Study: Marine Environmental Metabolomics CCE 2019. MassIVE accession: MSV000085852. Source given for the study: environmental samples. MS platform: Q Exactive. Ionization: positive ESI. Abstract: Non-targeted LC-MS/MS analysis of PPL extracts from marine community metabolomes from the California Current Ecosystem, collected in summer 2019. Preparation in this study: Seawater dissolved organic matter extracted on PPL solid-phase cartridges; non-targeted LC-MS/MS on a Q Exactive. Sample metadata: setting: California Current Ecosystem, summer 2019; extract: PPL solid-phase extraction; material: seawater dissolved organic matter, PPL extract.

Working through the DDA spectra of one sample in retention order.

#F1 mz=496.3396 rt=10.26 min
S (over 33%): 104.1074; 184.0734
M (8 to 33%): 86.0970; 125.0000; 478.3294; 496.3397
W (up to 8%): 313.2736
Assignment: Fragments are those of a lysophosphatidylcholine. Mass fits LPC 16:0, C24H50NO7P, as [M+H]+.
Peaks: 86.0970 C5H12N+; 104.1074 C5H14NO+; 125.0000 C2H6O4P+; 184.0734 C5H15NO4P+; 478.3294 C24H49NO6P+; 496.3397 C24H51NO7P+ precursor

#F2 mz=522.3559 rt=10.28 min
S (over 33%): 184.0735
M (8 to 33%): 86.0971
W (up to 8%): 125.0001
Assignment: Composition C26H53NO7P+; not identified further. Class: Glycerophospholipids.
Peaks: 86.0971 C5H12N+; 125.0001 C2H6O4P+; 184.0735 C5H15NO4P+

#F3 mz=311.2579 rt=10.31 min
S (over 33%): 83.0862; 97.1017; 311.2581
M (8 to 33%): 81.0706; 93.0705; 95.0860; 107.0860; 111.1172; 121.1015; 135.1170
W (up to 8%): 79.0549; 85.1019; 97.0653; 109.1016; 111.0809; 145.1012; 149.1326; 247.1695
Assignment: Composition C19H35O3+; not identified further.
Peaks: 79.0549 C6H7+; 81.0706 C6H9+; 83.0862 C6H11+; 85.1019 C6H13+; 93.0705 C7H9+; 95.0860 C7H11+; 97.0653 C6H9O+; 97.1017 C7H13+; 107.0860 C8H11+; 109.1016 C8H13+; 111.0809 C7H11O+; 111.1172 C8H15+; 121.1015 C9H13+; 135.1170 C10H15+; 149.1326 C11H17+; 311.2581 C19H35O3+ precursor

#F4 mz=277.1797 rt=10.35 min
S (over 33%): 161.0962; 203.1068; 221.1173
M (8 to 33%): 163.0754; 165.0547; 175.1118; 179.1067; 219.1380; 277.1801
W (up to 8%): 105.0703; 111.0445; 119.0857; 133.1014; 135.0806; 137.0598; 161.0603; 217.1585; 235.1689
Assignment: Composition C17H25O3+; not identified further.
Peaks: 137.0598 C8H9O2+; 161.0962 C11H13O+; 163.0754 C10H11O2+; 165.0547 C9H9O3+; 175.1118 C12H15O+; 179.1067 C11H15O2+; 203.1068 C13H15O2+; 219.1380 C14H19O2+; 221.1173 C13H17O3+; 277.1801 C17H25O3+ precursor

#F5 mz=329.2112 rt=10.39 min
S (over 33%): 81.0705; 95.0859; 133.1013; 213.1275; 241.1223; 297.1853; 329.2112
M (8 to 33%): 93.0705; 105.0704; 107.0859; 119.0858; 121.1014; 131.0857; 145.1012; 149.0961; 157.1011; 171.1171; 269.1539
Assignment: Composition C21H29O3+; not identified further.
Peaks: 81.0705 C6H9+; 93.0705 C7H9+; 95.0859 C7H11+; 105.0704 C8H9+; 107.0859 C8H11+; 119.0858 C9H11+; 121.1014 C9H13+; 131.0857 C10H11+; 149.0961 C10H13O+; 157.1011 C12H13+; 171.1171 C13H15+; 213.1275 C15H17O+; 241.1223 C16H17O2+; 269.1539 C18H21O2+; 297.1853 C20H25O2+; 329.2112 C21H29O3+ precursor

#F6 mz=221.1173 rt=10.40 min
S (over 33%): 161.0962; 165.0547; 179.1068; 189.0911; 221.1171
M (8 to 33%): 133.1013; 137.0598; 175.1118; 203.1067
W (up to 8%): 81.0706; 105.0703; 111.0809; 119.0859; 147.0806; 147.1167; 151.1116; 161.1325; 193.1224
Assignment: Composition C13H17O3+; not identified further.
Peaks: 81.0706 C6H9+; 105.0703 C8H9+; 119.0859 C9H11+; 137.0598 C8H9O2+; 147.0806 C10H11O+; 161.0962 C11H13O+; 165.0547 C9H9O3+; 175.1118 C12H15O+; 179.1068 C11H15O2+; 189.0911 C12H13O2+; 193.1224 C12H17O2+; 203.1067 C13H15O2+; 221.1171 C13H17O3+ precursor

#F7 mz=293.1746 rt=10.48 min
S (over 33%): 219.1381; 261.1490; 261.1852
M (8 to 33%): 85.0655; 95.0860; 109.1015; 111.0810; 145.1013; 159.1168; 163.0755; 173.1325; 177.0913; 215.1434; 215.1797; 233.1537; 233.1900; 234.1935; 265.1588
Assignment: Composition C17H25O4+; not identified further.
Peaks: 85.0655 C5H9O+; 95.0860 C7H11+; 109.1015 C8H13+; 111.0810 C7H11O+; 159.1168 C12H15+; 163.0755 C10H11O2+; 173.1325 C13H17+; 177.0913 C11H13O2+; 215.1434 C15H19O+; 215.1797 C16H23+; 219.1381 C14H19O2+; 233.1537 C15H21O2+; 261.1490 C16H21O3+

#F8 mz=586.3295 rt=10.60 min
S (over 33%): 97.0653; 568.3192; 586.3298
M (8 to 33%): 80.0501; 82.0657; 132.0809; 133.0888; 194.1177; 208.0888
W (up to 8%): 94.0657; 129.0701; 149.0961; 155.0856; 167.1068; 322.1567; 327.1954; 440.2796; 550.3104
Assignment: Formula C33H40FN7O2 ([M+H]+), rings plus double bonds: 17. No structure assigned.
Peaks: 82.0657 C5H8N+; 97.0653 C6H9O+; 129.0701 C10H9+; 132.0809 C9H10N+; 149.0961 C10H13O+; 155.0856 C12H11+; 167.1068 C10H15O2+; 194.1177 C11H16NO2+; 208.0888 C10H11FN3O+; 322.1567 C19H20N3O2+; 327.1954 C14H24FN6O2+; 440.2796 C23H34N7O2+; 550.3104 C33H37FN7+; 568.3192 C33H39FN7O+; 586.3298 C33H41FN7O2+ precursor

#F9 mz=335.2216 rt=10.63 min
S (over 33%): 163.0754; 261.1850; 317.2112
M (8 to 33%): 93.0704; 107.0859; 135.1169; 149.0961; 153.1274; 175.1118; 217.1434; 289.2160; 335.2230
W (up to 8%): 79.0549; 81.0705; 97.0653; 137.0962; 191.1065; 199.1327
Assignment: Composition C20H31O4+; not identified further.
Peaks: 79.0549 C6H7+; 81.0705 C6H9+; 93.0704 C7H9+; 97.0653 C6H9O+; 107.0859 C8H11+; 135.1169 C10H15+; 137.0962 C9H13O+; 149.0961 C10H13O+; 153.1274 C10H17O+; 163.0754 C10H11O2+; 175.1118 C12H15O+; 191.1065 C12H15O2+; 199.1327 C11H19O3+; 217.1434 C11H21O4+; 261.1850 C17H25O2+; 317.2112 C20H29O3+; 335.2230 C20H31O4+ precursor

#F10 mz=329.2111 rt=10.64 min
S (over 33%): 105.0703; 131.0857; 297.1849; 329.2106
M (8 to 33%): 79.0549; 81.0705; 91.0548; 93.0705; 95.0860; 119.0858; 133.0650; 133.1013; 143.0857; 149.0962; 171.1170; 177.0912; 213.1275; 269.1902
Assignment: Composition C21H29O3+; not identified further.
Peaks: 79.0549 C6H7+; 81.0705 C6H9+; 91.0548 C7H7+; 93.0705 C7H9+; 95.0860 C7H11+; 105.0703 C8H9+; 119.0858 C9H11+; 131.0857 C10H11+; 133.0650 C9H9O+; 143.0857 C11H11+; 149.0962 C10H13O+; 171.1170 C13H15+; 177.0912 C11H13O2+; 213.1275 C15H17O+; 269.1902 C19H25O+; 297.1849 C20H25O2+; 329.2106 C21H29O3+ precursor

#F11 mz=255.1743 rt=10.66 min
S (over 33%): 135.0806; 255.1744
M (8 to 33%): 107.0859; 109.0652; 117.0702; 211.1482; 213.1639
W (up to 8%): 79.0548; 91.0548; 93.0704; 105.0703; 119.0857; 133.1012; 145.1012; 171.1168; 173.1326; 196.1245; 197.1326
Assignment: Composition C18H23O+; not identified further.
Peaks: 79.0548 C6H7+; 91.0548 C7H7+; 93.0704 C7H9+; 105.0703 C8H9+; 107.0859 C8H11+; 109.0652 C7H9O+; 117.0702 C9H9+; 119.0857 C9H11+; 135.0806 C9H11O+; 171.1168 C13H15+; 173.1326 C13H17+; 197.1326 C15H17+; 211.1482 C16H19+; 213.1639 C16H21+; 255.1744 C18H23O+ precursor

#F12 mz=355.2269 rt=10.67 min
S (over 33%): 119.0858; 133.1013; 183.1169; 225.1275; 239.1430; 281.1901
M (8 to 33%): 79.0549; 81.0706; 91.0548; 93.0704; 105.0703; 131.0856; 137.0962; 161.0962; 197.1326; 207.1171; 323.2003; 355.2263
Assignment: Composition C23H31O3+; not identified further.
Peaks: 79.0549 C6H7+; 81.0706 C6H9+; 91.0548 C7H7+; 93.0704 C7H9+; 105.0703 C8H9+; 119.0858 C9H11+; 131.0856 C10H11+; 137.0962 C9H13O+; 161.0962 C11H13O+; 183.1169 C14H15+; 197.1326 C15H17+; 207.1171 C16H15+; 225.1275 C16H17O+; 239.1430 C17H19O+; 281.1901 C20H25O+; 355.2263 C23H31O3+ precursor

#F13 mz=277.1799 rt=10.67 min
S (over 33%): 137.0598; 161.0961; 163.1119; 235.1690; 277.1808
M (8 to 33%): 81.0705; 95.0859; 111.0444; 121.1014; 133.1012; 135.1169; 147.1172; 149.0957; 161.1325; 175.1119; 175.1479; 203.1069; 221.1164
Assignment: Composition C17H25O3+; not identified further.
Peaks: 81.0705 C6H9+; 95.0859 C7H11+; 111.0444 C6H7O2+; 121.1014 C9H13+; 135.1169 C10H15+; 137.0598 C8H9O2+; 147.1172 C11H15+; 149.0957 C10H13O+; 161.0961 C11H13O+; 161.1325 C12H17+; 163.1119 C11H15O+; 175.1119 C12H15O+; 175.1479 C13H19+; 203.1069 C13H15O2+; 235.1690 C15H23O2+; 277.1808 C17H25O3+ precursor

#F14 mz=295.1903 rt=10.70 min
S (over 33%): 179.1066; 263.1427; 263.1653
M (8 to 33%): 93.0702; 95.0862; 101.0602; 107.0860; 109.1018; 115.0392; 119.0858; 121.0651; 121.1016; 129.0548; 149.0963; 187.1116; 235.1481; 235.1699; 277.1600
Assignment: Composition C17H27O4+; not identified further.
Peaks: 93.0702 C7H9+; 95.0862 C7H11+; 101.0602 C5H9O2+; 107.0860 C8H11+; 109.1018 C8H13+; 115.0392 C5H7O3+; 119.0858 C9H11+; 121.0651 C8H9O+; 121.1016 C9H13+; 129.0548 C6H9O3+; 149.0963 C10H13O+; 179.1066 C11H15O2+; 235.1699 C15H23O2+; 263.1653 C16H23O3+

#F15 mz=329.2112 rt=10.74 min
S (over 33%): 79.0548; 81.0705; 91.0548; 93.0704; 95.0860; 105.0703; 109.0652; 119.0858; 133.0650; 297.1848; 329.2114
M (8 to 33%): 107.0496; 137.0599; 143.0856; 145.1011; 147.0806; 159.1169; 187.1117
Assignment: Composition C21H29O3+; not identified further.
Peaks: 79.0548 C6H7+; 81.0705 C6H9+; 91.0548 C7H7+; 93.0704 C7H9+; 95.0860 C7H11+; 105.0703 C8H9+; 107.0496 C7H7O+; 109.0652 C7H9O+; 119.0858 C9H11+; 133.0650 C9H9O+; 137.0599 C8H9O2+; 143.0856 C11H11+; 147.0806 C10H11O+; 159.1169 C12H15+; 187.1117 C13H15O+; 297.1848 C20H25O2+; 329.2114 C21H29O3+ precursor

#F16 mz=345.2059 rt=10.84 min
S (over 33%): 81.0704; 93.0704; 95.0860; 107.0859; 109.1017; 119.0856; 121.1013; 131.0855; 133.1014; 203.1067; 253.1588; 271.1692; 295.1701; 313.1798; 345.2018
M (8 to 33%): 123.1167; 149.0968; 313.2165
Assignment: Composition C21H29O4+; not identified further.
Peaks: 81.0704 C6H9+; 93.0704 C7H9+; 95.0860 C7H11+; 107.0859 C8H11+; 109.1017 C8H13+; 119.0856 C9H11+; 121.1013 C9H13+; 123.1167 C9H15+; 131.0855 C10H11+; 149.0968 C10H13O+; 203.1067 C13H15O2+; 253.1588 C18H21O+; 271.1692 C18H23O2+; 295.1701 C20H23O2+; 313.1798 C20H25O3+

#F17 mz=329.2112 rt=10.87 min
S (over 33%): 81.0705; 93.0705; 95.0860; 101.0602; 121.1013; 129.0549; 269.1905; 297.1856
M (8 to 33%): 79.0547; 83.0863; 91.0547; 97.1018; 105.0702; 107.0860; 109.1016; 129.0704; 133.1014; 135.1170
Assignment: No annotation.

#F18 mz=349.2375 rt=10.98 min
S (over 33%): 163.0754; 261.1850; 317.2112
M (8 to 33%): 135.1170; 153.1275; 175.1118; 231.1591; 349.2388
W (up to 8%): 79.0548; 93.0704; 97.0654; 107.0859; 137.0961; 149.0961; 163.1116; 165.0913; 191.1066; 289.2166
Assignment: Ion C21H33O4+, likely [M+H]+ of C21H32O4; structure open.
Peaks: 79.0548 C6H7+; 93.0704 C7H9+; 97.0654 C6H9O+; 107.0859 C8H11+; 135.1170 C10H15+; 149.0961 C10H13O+; 153.1275 C10H17O+; 163.0754 C10H11O2+; 163.1116 C11H15O+; 165.0913 C10H13O2+; 175.1118 C12H15O+; 191.1066 C12H15O2+; 231.1591 C12H23O4+; 261.1850 C17H25O2+; 289.2166 C19H29O2+; 317.2112 C20H29O3+; 349.2388 C21H33O4+ precursor

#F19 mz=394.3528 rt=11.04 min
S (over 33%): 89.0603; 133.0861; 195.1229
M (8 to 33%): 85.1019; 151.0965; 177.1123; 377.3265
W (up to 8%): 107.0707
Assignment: Ion C21H48NO5+, likely [M+NH4]+ of C21H44O5; structure open. Class: Organooxygen compounds.
Peaks: 85.1019 C6H13+; 107.0707 C4H11O3+; 151.0965 C6H15O4+; 195.1229 C8H19O5+; 377.3265 C21H45O5+
Structure candidates for C21H44O5 [M+NH4]+, most likely first: 2-[2-[2-(2-tridecoxyethoxy)ethoxy]ethoxy]ethanol, CCCCCCCCCCCCCOCCOCCOCCOCCO 0.13; 2-[2-[2-(2-tridecan-7-yloxyethoxy)ethoxy]ethoxy]ethanol, CCCCCCC(CCCCCC)OCCOCCOCCOCCO 0.06; CCCCCCCCCCCC(C)OCCOCCOCCOCCO (in silico) 0.04; not listed 0.77

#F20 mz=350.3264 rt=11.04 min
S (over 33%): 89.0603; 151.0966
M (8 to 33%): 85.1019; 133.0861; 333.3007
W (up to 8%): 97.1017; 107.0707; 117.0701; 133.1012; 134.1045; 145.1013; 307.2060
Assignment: Ion C19H44NO4+, likely [M+NH4]+ of C19H40O4; structure open. Class: Organooxygen compounds.
Peaks: 85.1019 C6H13+; 107.0707 C4H11O3+; 151.0966 C6H15O4+; 333.3007 C19H41O4+
Structure candidates for C19H40O4 [M+NH4]+, most likely first: 2-[2-(2-tridecoxyethoxy)ethoxy]ethanol, CCCCCCCCCCCCCOCCOCCOCCO 0.52; not listed 0.48

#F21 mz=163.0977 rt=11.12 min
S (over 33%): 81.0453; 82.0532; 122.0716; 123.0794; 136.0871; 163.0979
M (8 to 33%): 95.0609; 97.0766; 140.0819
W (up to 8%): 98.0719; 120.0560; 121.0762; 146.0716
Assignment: Composition C8H11N4+; not identified further.
Peaks: 81.0453 C4H5N2+; 95.0609 C5H7N2+; 97.0766 C5H9N2+; 121.0762 C7H9N2+; 122.0716 C6H8N3+; 123.0794 C6H9N3+•; 136.0871 C7H10N3+; 163.0979 C8H11N4+ precursor

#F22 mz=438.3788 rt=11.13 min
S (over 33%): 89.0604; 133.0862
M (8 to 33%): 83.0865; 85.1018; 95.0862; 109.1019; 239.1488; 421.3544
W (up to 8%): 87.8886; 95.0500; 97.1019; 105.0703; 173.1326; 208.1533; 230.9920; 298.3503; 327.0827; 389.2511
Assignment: Ion C23H52NO6+, likely [M+NH4]+ of C23H48O6; structure open. Class: Organooxygen compounds.
Peaks: 83.0865 C6H11+; 85.1018 C6H13+; 95.0500 C6H7O+; 95.0862 C7H11+; 97.1019 C7H13+; 105.0703 C8H9+; 109.1019 C8H13+; 173.1326 C13H17+; 239.1488 C10H23O6+; 421.3544 C23H49O6+
Structure candidates for C23H48O6 [M+NH4]+, most likely first: 2-[2-[2-[2-(2-tridecoxyethoxy)ethoxy]ethoxy]ethoxy]ethanol, CCCCCCCCCCCCCOCCOCCOCCOCCOCCO 0.30; not listed 0.70

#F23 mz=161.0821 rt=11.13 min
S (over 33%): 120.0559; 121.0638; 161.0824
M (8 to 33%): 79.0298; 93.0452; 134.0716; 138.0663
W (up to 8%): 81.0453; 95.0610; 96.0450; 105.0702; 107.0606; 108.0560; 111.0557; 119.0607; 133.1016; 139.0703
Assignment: Composition C8H9N4+; not identified further.
Peaks: 79.0298 C4H3N2+; 93.0452 C5H5N2+; 107.0606 C6H7N2+; 119.0607 C7H7N2+; 120.0559 C6H6N3+; 121.0638 C6H7N3+•; 134.0716 C7H8N3+; 161.0824 C8H9N4+ precursor

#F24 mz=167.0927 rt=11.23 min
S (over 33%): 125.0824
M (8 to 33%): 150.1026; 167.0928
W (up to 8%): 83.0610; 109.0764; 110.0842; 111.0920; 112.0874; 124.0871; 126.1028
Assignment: Ion C7H11N4O+, likely [M+H]+ of C7H10N4O; structure open. Class: Organonitrogen compounds.
Peaks: 109.0764 C6H9N2+; 124.0871 C6H10N3+; 125.0824 C5H9N4+; 167.0928 C7H11N4O+ precursor
Structure candidates for C7H10N4O [M+H]+, most likely first: CC(=O)Nc1nc(C)nc(C)n1 (in silico) 0.06; CC(=O)Nc1nnc(C)c(C)n1 (in silico) 0.05; N-[6-(methylamino)pyrimidin-4-yl]acetamide, CNc1cc(NC(C)=O)ncn1 0.04; not listed 0.85

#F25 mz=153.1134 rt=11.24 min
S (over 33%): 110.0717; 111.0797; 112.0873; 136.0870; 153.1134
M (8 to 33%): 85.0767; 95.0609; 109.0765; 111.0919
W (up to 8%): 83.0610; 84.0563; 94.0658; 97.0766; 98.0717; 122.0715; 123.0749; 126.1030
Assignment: Composition C7H13N4+; not identified further.
Peaks: 85.0767 C4H9N2+; 95.0609 C5H7N2+; 109.0765 C6H9N2+; 110.0717 C5H8N3+; 111.0919 C6H11N2+; 112.0873 C5H10N3+; 126.1030 C6H12N3+; 136.0870 C7H10N3+; 153.1134 C7H13N4+ precursor

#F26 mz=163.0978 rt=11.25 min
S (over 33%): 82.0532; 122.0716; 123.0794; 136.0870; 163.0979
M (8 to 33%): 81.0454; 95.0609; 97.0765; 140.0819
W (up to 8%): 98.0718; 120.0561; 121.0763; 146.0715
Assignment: Composition C8H11N4+; not identified further.
Peaks: 81.0454 C4H5N2+; 95.0609 C5H7N2+; 97.0765 C5H9N2+; 121.0763 C7H9N2+; 122.0716 C6H8N3+; 123.0794 C6H9N3+•; 136.0870 C7H10N3+; 163.0979 C8H11N4+ precursor

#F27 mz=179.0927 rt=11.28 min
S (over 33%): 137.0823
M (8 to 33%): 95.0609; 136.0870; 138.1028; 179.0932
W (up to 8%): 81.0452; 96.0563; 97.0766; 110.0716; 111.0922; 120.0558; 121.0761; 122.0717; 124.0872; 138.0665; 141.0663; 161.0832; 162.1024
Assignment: Composition C8H11N4O+; not identified further.
Peaks: 81.0452 C4H5N2+; 95.0609 C5H7N2+; 96.0563 C4H6N3+; 97.0766 C5H9N2+; 110.0716 C5H8N3+; 120.0558 C6H6N3+; 121.0761 C7H9N2+; 124.0872 C6H10N3+; 136.0870 C7H10N3+; 137.0823 C6H9N4+; 161.0832 C8H9N4+; 179.0932 C8H11N4O+ precursor

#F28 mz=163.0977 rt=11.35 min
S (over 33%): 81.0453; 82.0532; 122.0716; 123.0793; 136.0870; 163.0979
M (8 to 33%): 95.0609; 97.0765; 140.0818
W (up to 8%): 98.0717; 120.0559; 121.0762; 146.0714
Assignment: Composition C8H11N4+; not identified further.
Peaks: 81.0453 C4H5N2+; 95.0609 C5H7N2+; 97.0765 C5H9N2+; 121.0762 C7H9N2+; 122.0716 C6H8N3+; 123.0793 C6H9N3+•; 136.0870 C7H10N3+; 163.0979 C8H11N4+ precursor

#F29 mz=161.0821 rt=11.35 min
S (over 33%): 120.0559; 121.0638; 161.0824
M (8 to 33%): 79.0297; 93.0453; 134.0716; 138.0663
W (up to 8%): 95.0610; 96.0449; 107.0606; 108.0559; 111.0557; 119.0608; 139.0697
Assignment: Composition C8H9N4+; not identified further.
Peaks: 79.0297 C4H3N2+; 93.0453 C5H5N2+; 120.0559 C6H6N3+; 121.0638 C6H7N3+•; 134.0716 C7H8N3+; 161.0824 C8H9N4+ precursor
